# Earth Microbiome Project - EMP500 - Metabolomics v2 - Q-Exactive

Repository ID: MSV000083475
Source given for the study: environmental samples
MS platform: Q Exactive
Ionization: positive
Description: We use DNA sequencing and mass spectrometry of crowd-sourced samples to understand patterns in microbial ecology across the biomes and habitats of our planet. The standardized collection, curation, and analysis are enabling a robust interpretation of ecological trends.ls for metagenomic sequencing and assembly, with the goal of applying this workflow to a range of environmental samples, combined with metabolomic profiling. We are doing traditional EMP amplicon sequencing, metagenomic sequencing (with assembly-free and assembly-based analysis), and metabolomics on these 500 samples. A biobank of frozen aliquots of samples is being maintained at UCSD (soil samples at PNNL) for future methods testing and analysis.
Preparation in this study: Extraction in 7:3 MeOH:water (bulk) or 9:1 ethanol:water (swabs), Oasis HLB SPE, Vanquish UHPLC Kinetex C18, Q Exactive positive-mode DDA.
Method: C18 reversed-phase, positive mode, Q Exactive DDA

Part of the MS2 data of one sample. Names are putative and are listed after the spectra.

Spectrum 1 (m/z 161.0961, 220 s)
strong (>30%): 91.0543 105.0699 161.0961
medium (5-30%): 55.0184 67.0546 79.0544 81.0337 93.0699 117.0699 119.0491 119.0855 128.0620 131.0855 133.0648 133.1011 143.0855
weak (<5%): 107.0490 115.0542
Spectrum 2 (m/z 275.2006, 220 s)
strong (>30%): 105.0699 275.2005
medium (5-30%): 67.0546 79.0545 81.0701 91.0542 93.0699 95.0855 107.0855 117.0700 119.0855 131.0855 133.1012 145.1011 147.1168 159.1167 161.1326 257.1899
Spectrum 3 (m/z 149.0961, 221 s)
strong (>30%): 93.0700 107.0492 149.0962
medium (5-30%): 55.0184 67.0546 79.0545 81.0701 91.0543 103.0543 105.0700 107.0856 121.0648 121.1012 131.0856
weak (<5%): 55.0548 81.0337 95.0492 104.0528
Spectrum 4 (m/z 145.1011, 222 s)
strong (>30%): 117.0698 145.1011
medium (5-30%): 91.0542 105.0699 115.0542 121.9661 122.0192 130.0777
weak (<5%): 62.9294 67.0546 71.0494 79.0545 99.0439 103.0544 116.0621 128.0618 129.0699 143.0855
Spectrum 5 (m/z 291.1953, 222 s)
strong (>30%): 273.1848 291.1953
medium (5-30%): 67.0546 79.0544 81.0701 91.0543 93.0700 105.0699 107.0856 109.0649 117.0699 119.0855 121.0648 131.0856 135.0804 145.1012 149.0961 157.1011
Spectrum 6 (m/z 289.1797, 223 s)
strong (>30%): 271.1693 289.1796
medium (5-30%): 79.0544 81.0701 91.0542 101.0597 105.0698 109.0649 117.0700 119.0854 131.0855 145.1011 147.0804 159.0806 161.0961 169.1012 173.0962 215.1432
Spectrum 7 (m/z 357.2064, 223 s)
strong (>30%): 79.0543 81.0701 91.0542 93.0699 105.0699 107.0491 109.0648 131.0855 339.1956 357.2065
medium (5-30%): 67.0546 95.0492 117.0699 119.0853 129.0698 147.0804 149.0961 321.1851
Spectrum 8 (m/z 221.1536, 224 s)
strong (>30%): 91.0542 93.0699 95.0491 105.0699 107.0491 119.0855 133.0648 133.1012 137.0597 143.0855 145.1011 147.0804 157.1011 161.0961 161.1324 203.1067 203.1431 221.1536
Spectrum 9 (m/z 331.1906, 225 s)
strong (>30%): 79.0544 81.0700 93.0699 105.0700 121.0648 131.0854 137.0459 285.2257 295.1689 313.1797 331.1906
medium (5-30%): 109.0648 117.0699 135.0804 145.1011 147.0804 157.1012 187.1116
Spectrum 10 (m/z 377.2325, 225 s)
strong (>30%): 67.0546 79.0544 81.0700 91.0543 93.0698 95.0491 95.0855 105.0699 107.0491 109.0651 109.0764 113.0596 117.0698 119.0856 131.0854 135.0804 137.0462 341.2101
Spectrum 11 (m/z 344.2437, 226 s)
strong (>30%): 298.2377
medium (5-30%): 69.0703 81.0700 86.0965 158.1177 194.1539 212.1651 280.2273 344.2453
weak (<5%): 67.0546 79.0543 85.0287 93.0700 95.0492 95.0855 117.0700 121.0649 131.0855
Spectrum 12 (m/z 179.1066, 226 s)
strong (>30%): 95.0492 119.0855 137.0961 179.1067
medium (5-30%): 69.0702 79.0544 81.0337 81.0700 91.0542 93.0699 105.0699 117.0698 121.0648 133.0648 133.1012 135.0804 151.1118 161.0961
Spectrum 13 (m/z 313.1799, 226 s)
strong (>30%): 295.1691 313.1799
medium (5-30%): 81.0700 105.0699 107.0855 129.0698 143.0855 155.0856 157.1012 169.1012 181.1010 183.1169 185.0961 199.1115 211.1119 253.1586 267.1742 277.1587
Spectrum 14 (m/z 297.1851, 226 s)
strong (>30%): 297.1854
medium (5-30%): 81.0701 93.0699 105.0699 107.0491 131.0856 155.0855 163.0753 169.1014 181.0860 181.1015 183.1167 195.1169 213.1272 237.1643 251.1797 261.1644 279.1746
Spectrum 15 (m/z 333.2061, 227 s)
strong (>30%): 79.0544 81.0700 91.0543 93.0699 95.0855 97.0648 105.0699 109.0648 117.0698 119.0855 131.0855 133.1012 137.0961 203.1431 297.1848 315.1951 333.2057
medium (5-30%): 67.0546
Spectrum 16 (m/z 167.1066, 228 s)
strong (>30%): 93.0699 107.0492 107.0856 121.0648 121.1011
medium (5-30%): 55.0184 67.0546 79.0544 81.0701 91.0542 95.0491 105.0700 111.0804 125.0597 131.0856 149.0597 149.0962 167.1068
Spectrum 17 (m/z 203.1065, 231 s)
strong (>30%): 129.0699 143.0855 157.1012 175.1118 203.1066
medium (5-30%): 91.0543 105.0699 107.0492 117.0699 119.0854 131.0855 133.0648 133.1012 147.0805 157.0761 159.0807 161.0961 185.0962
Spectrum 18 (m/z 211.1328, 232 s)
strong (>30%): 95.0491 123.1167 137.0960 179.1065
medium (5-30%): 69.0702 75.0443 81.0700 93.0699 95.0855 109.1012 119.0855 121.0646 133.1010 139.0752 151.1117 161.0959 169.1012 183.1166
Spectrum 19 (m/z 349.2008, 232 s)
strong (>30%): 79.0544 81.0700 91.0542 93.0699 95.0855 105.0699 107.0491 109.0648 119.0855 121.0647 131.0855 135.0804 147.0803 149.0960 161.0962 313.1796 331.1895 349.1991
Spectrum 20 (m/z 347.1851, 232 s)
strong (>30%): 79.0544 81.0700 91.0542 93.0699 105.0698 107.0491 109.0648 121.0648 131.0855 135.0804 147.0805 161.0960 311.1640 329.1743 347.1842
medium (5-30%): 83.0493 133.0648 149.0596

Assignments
1 (161.0961): The ion is C11H13O+.
2 (275.2006): The ion is C18H27O2+. Likely class: Fatty Acyls.
3 (149.0961): The ion is C10H13O+. Co-elutes with 5, which gives this ion as a fragment: possibly formed in the source.
4 (145.1011): The ion is C11H13+. Co-elutes with 5, which gives this ion as a fragment: possibly formed in the source.
5 (291.1953): The ion is C18H27O3+.
6 (289.1797): The ion is C18H25O3+.
Candidates for C18H26O4 [M+H-H2O]+, with the chance of each: CCC(O)C=CC1C(=O)C=CC1CC=CCCCCC(=O)O, p=0.27; CCC(O)C=CC1C=CC(=O)C1CC=CCCCCC(=O)O, p=0.16; CCC=CCC1=C(C=CC(O)CCCCC(=O)O)CCC1=O, p=0.15; CCC1C=CC(=O)C1C=CC(O)CC=CCCCCC(=O)O, p=0.06; CCC=CCC1=C(C=CC(O)CCCCC(=O)O)C(=O)CC1, p=0.03; other, p=0.33
7 (357.2064): The ion is C22H29O4+.
8 (221.1536): The ion is C14H21O2+.
9 (331.1906): The ion is C20H27O4+.
10 (377.2325): The ion is C22H33O5+.
11 (344.2437): Likely formula C18H33NO5 ([M+H]+, ion C18H34NO5+).
Candidates for C18H33NO5 [M+H]+, with the chance of each: CC(C)CC(NC(=O)CCCCCCCCCCC(=O)O)C(=O)O (in silico), p=0.08; CCC(C)C(NC(=O)CCCCCCCCCCC(=O)O)C(=O)O (in silico), p=0.07; CC(C)C(NC(=O)CCCCCCCCCCCC(=O)O)C(=O)O (in silico), p=0.04; other, p=0.81
12 (179.1066): The ion is C11H15O2+.
13 (313.1799): The ion is C20H25O3+.
14 (297.1851): The ion is C20H25O2+.
15 (333.2061): The ion is C20H29O4+.
16 (167.1066): Likely formula C10H14O2 ([M+H]+, ion C10H15O2+).
17 (203.1065): The ion is C13H15O2+.
18 (211.1328): The ion is C12H19O3+.
19 (349.2008): Likely formula C20H28O5 ([M+H]+, ion C20H29O5+).
20 (347.1851): The ion is C20H27O5+.
